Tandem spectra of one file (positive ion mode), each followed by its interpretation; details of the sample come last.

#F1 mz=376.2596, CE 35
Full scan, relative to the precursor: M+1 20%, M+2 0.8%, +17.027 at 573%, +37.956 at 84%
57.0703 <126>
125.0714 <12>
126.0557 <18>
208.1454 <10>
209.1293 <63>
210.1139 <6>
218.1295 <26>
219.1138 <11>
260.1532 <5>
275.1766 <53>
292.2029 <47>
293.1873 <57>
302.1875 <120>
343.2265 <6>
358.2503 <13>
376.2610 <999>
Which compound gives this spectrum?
Composition C21H34N3O3+; not identified further. Class: Benzene and substituted derivatives. (p = 0.97). Elutes at 1.2 min.
Assigned peaks: 376.2610 precursor | 358.2503 C21H32N3O2+ loss of H2O | 302.1875 C17H24N3O2+ loss of C4H10O | 293.1873 C16H25N2O3+ loss of C5H9N | 292.2029 C16H26N3O2+ loss of C5H8O | 275.1766 C16H23N2O2+ loss of C5H11NO | 219.1138 C12H15N2O2+ loss of C9H19NO | 218.1295 C12H16N3O+ loss of C9H18O2 | 210.1139 C11H16NO3+ loss of C10H18N2 | 209.1293 C11H17N2O2+ loss of C10H17NO | 208.1454 C11H18N3O+ loss of C10H16O2 | 126.0557 C6H8NO2+ | 125.0714 C6H9N2O+ | 57.0703 C4H9+

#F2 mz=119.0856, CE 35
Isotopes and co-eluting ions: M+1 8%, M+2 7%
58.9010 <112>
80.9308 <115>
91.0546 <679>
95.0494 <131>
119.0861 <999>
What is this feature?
Composition C9H11+; not identified further. May be an in-source fragment. (p = 1.00). Elutes at 1.2 min.
Assigned peaks: 119.0861 precursor | 91.0546 C7H7+ loss of C2H4

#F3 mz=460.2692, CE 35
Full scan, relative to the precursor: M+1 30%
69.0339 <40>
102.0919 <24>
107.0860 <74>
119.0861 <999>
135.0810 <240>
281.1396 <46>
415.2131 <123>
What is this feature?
Level 4: C26H38NO6+. Elutes at 1.2 min.
Assigned peaks: 415.2131 C24H31O6+ loss of C2H7N | 281.1396 C15H21O5+ loss of C11H17NO | 135.0810 C9H11O+ | 119.0861 C9H11+ | 107.0860 C8H11+ | 69.0339 C4H5O+

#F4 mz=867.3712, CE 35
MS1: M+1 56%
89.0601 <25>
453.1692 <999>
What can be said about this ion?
No confident match or formula. Elutes at 1.2 min.

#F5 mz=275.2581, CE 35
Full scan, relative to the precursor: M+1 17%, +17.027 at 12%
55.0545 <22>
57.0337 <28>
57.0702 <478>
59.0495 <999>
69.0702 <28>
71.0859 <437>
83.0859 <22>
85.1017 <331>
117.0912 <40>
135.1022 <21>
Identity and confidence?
Ion C16H35O3+, likely [M+H]+ of C16H34O3; structure open. (p = 0.99). Elutes at 1.2 min.
Chance of each structure for C16H34O3 [M+H]+: 1-(1-decoxypropan-2-yloxy)propan-2-ol, CCCCCCCCCCOCC(C)OCC(C)O (0.11) | CC(C)CCCC(C)CCOCC(C)OCC(C)O (in silico) (0.08) | other (0.81)
Assigned peaks: 85.1017 C6H13+ loss of C10H22O3 | 71.0859 C5H11+ | 59.0495 C3H7O+ | 57.0702 C4H9+

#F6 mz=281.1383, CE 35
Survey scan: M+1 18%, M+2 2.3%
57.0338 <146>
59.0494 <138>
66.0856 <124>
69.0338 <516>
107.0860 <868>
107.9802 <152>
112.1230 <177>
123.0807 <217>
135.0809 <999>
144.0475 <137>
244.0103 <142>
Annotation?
Composition C15H21O5+; not identified further. (p = 0.99). Elutes at 1.2 min.
Assigned peaks: 135.0809 C9H11O+ loss of C6H10O4 | 123.0807 C8H11O+ loss of C7H10O4 | 107.0860 C8H11+ loss of C7H10O5 | 69.0338 C4H5O+ | 59.0494 C3H7O+ | 57.0338 C3H5O+

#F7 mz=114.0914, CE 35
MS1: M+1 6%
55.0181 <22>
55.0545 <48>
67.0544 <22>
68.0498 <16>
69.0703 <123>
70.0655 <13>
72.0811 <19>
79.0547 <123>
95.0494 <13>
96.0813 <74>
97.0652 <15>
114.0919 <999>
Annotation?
Composition C6H12NO+; not identified further. (p = 1.00). Elutes at 1.3 min.
Assigned peaks: 114.0919 precursor | 97.0652 C6H9O+ loss of NH3 | 96.0813 C6H10N+ loss of H2O | 79.0547 C6H7+ loss of H2O + NH3 | 72.0811 C4H10N+ loss of C2H2O | 70.0655 C4H8N+ loss of C2H4O | 69.0703 C5H9+ loss of CH3NO | 68.0498 C4H6N+ loss of C2H6O | 67.0544 C5H7+ loss of CH5NO | 55.0545 C4H7+ loss of C2H5NO | 55.0181 C3H3O+ loss of C3H9N

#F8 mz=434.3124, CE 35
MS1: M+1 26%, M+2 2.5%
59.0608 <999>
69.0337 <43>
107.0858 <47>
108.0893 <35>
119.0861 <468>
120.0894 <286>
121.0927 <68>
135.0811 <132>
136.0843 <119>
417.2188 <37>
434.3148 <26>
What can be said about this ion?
Composition C23H40N5O3+; not identified further. This ion alone may not settle the call. (p = 0.91). Elutes at 1.3 min.
Assigned peaks: 434.3148 precursor | 135.0811 C9H11O+ | 119.0861 C9H11+ | 107.0858 C8H11+ | 69.0337 C4H5O+ | 59.0608 C2H7N2+

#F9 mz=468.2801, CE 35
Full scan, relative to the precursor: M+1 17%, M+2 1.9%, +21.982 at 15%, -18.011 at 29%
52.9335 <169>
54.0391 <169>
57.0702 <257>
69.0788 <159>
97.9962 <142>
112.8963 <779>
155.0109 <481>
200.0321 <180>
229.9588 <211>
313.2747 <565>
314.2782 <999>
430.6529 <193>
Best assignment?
No annotation. Elutes at 1.3 min.

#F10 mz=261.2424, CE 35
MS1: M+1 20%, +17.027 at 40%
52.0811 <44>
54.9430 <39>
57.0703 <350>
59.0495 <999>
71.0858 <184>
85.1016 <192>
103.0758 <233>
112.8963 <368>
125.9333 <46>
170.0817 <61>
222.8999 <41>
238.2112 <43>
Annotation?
Ion C15H33O3+, likely [M+H]+ of C15H32O3; structure open. Class: Organooxygen compounds. (p = 0.97). Elutes at 1.3 min.
Chance of each structure for C15H32O3 [M+H]+: 1-[2-(2-methoxyethoxy)ethoxy]decane, CCCCCCCCCCOCCOCCOC (0.45) | other (0.55)
Assigned peaks: 103.0758 C5H11O2+ loss of C10H22O | 85.1016 C6H13+ loss of C9H20O3 | 71.0858 C5H11+ loss of C10H22O3 | 59.0495 C3H7O+ | 57.0703 C4H9+

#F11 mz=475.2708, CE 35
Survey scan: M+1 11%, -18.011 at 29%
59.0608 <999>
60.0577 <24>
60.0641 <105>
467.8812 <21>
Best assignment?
Unassigned. Elutes at 1.3 min.

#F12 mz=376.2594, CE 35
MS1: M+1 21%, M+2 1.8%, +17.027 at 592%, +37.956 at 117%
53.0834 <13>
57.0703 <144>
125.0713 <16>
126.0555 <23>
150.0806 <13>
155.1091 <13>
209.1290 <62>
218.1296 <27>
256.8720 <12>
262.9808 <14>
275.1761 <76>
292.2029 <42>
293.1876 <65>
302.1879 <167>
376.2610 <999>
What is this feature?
Composition C21H34N3O3+; not identified further. (p = 0.97). Elutes at 1.3 min.
Assigned peaks: 376.2610 precursor | 302.1879 C17H24N3O2+ loss of C4H10O | 293.1876 C16H25N2O3+ loss of C5H9N | 292.2029 C16H26N3O2+ loss of C5H8O | 275.1761 C16H23N2O2+ loss of C5H11NO | 218.1296 C12H16N3O+ loss of C9H18O2 | 209.1290 C11H17N2O2+ loss of C10H17NO | 126.0555 C6H8NO2+ | 125.0713 C6H9N2O+ | 57.0703 C4H9+

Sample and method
Sample origin: Vibrio cholerae
MS platform: Thermo Fusion Orbitrap
Study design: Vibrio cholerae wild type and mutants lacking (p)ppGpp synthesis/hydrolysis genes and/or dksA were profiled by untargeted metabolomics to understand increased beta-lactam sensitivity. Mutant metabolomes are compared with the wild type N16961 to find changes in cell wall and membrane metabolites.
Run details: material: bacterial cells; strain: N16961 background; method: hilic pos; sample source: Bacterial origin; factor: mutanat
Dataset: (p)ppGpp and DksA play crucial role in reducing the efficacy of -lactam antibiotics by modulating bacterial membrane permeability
